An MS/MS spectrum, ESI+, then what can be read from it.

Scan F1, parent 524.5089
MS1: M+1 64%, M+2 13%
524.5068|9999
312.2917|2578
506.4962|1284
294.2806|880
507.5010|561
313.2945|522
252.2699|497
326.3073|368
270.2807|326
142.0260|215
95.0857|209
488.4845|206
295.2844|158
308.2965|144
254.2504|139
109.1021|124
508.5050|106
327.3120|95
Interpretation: Composition C33H66NO3+; not identified further. Observed at 8.4 min.
Peaks:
  95.0857 C7H11+
  109.1021 C8H13+
  252.2699 C17H34N+
  254.2504 C16H32NO+
  270.2807 C17H36NO+
  294.2806 C19H36NO+
  308.2965 C20H38NO+
  312.2917 C19H38NO2+
  326.3073 C20H40NO2+
  488.4845 C33H62NO+ (2 H2O lost)
  506.4962 C33H64NO2+ (H2O lost)
  524.5068 C33H66NO3+ (precursor)
